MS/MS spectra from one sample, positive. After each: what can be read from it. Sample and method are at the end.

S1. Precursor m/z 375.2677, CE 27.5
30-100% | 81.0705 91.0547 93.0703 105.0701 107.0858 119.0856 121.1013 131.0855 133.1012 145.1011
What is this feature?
Best ion formula, uncertain: C27H35O+. Confidence 0.74.
Peaks: 81.0705 = C6H9+; 91.0547 = C7H7+; 93.0703 = C7H9+; 105.0701 = C8H9+; 107.0858 = C8H11+; 119.0856 = C9H11+; 121.1013 = C9H13+; 131.0855 = C10H11+; 133.1012 = C10H13+; 145.1011 = C11H13+

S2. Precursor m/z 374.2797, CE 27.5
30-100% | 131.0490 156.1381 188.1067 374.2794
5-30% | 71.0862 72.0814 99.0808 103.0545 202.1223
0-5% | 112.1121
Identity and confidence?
C22H36N3O2+; most likely C22H35N3O2 as [M+H]+. No structure assigned. Confidence 0.99.
Peaks: 71.0862 = C5H11+; 72.0814 = C4H10N+; 99.0808 = C6H11O+; 103.0545 = C8H7+; 112.1121 = C7H14N+; 131.0490 = C9H7O+; 156.1381 = C9H18NO+; 188.1067 = C12H14NO+ loss of C10H22N2O; 202.1223 = C13H16NO+ loss of C9H20N2O; 374.2794 = C22H36N3O2+ precursor

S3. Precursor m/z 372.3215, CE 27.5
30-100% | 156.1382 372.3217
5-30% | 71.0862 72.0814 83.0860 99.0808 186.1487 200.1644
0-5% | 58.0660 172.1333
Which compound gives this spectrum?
C20H42N3O3+; most likely C20H41N3O3 as [M+H]+. No structure assigned. Confidence 0.83.
Peaks: 58.0660 = C3H8N+; 71.0862 = C5H11+; 72.0814 = C4H10N+; 83.0860 = C6H11+; 99.0808 = C6H11O+; 156.1382 = C9H18NO+; 172.1333 = C9H18NO2+; 186.1487 = C10H20NO2+ loss of C10H22N2O; 200.1644 = C11H22NO2+ loss of C9H20N2O; 372.3217 = C20H42N3O3+ precursor

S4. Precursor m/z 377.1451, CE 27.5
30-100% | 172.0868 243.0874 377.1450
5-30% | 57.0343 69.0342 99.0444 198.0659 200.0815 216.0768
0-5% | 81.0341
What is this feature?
Putatively Riboflavin (C17H20N4O6, [M+H]+): Cc1cc2nc3c(=O)[nH]c(=O)nc-3n(CC(O)C(O)C(O)CO)c2cc1C Regioisomers cannot be ruled out by MS2.
Peaks: 57.0343 = C3H5O+; 69.0342 = C4H5O+; 81.0341 = C5H5O+; 99.0444 = C5H7O2+; 172.0868 = C10H10N3+; 198.0659 = C11H8N3O+ loss of C6H13NO5; 200.0815 = C11H10N3O+ loss of C6H11NO5; 216.0768 = C11H10N3O2+ loss of C6H11NO4; 377.1450 = C17H21N4O6+ precursor

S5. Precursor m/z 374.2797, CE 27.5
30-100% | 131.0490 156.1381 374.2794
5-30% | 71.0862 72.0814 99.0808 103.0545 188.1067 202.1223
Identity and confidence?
C22H36N3O2+; most likely C22H35N3O2 as [M+H]+. No structure assigned. Confidence 0.99.
Peaks: 71.0862 = C5H11+; 72.0814 = C4H10N+; 99.0808 = C6H11O+; 103.0545 = C8H7+; 131.0490 = C9H7O+; 156.1381 = C9H18NO+; 188.1067 = C12H14NO+ loss of C10H22N2O; 202.1223 = C13H16NO+ loss of C9H20N2O; 374.2794 = C22H36N3O2+ precursor

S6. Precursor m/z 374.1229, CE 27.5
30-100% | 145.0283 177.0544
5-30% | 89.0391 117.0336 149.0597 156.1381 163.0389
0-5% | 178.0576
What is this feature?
Composition C19H20NO7+; not identified further. Confidence 0.99.
Peaks: 89.0391 = C7H5+; 117.0336 = C8H5O+; 145.0283 = C9H5O2+; 149.0597 = C9H9O2+; 163.0389 = C9H7O3+; 177.0544 = C10H9O3+ loss of C9H11NO4

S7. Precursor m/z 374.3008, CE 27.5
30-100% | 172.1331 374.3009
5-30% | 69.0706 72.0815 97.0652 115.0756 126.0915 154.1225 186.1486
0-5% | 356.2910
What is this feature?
C19H40N3O4+; most likely C19H39N3O4 as [M+H]+. No structure assigned. Likely class: Fatty Acyls. Confidence 0.99.
Chance of each structure for C19H39N3O4 [M+H]+: O=C(CCCCCO)NCCCCNCCCNC(=O)CCCCCO (in silico): 0.20; not listed: 0.80
Peaks: 69.0706 = C5H9+; 72.0815 = C4H10N+; 97.0652 = C6H9O+; 115.0756 = C6H11O2+; 126.0915 = C7H12NO+; 154.1225 = C9H16NO+; 172.1331 = C9H18NO2+; 186.1486 = C10H20NO2+ loss of C9H20N2O2; 356.2910 = C19H38N3O3+ loss of H2O; 374.3009 = C19H40N3O4+ precursor

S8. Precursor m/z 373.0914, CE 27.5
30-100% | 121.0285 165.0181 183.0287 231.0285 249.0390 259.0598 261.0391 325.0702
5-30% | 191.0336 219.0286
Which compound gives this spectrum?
Formula only (level 4): C19H16O8, [M+H]+.
Peaks: 121.0285 = C7H5O2+; 165.0181 = C8H5O4+; 183.0287 = C8H7O5+ loss of C11H10O3; 191.0336 = C10H7O4+ loss of C9H10O4; 219.0286 = C11H7O5+ loss of C8H10O3; 231.0285 = C12H7O5+ loss of C7H10O3; 249.0390 = C12H9O6+ loss of C7H8O2; 259.0598 = C14H11O5+ loss of C5H6O3; 261.0391 = C13H9O6+ loss of C6H8O2; 325.0702 = C18H13O6+ loss of CH4O2

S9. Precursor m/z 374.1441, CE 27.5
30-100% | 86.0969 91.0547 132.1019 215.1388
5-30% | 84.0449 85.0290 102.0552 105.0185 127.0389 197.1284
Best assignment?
Composition C16H24NO9+; not identified further. Confidence 1.00.
Peaks: 85.0290 = C4H5O2+; 91.0547 = C7H7+; 105.0185 = C3H5O4+; 127.0389 = C6H7O3+

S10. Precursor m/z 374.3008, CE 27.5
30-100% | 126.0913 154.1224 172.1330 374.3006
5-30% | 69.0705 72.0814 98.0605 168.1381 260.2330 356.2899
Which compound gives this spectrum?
C19H40N3O4+; most likely C19H39N3O4 as [M+H]+. No structure assigned. Likely class: Fatty Acyls. Confidence 0.99.
Chance of each structure for C19H39N3O4 [M+H]+: O=C(CCCCCO)NCCCCNCCCNC(=O)CCCCCO (in silico): 0.20; not listed: 0.80
Peaks: 69.0705 = C5H9+; 72.0814 = C4H10N+; 98.0605 = C5H8NO+; 126.0913 = C7H12NO+; 154.1224 = C9H16NO+; 168.1381 = C10H18NO+; 172.1330 = C9H18NO2+; 260.2330 = C13H30N3O2+ loss of C6H10O2; 374.3006 = C19H40N3O4+ precursor

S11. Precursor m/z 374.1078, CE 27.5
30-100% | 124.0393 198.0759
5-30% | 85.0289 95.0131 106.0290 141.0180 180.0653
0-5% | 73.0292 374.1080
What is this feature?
Composition C15H20NO10+; not identified further. Confidence 1.00.
Peaks: 73.0292 = C3H5O2+; 85.0289 = C4H5O2+; 95.0131 = C5H3O2+; 106.0290 = C6H4NO+; 124.0393 = C6H6NO2+; 141.0180 = C6H5O4+; 180.0653 = C9H10NO3+ loss of C6H10O7; 198.0759 = C9H12NO4+ loss of C6H8O6; 374.1080 = C15H20NO10+ precursor

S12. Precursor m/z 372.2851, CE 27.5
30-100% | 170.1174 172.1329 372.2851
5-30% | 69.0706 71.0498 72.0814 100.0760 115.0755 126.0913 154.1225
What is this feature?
C19H38N3O4+; most likely C19H37N3O4 as [M+H]+. No structure assigned. Confidence 0.91.
Chance of each structure for C19H37N3O4 [M+H]+: CC(=O)CCCC(=O)NCCCNCCCCNC(=O)CCCCCO (in silico): 0.07; CC(=O)CCCC(=O)NCCCCNCCCNC(=O)CCCCCO (in silico): 0.05; not listed: 0.88
Peaks: 69.0706 = C5H9+; 71.0498 = C4H7O+; 72.0814 = C4H10N+; 100.0760 = C5H10NO+; 115.0755 = C6H11O2+; 126.0913 = C7H12NO+; 154.1225 = C9H16NO+; 170.1174 = C9H16NO2+; 172.1329 = C9H18NO2+; 372.2851 = C19H38N3O4+ precursor

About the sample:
Source given for the study: Bombax ceiba
MS platform: Q Exactive
Project: Reference metabolome of Bombax ceiba, several tissues, redundant spectra removed
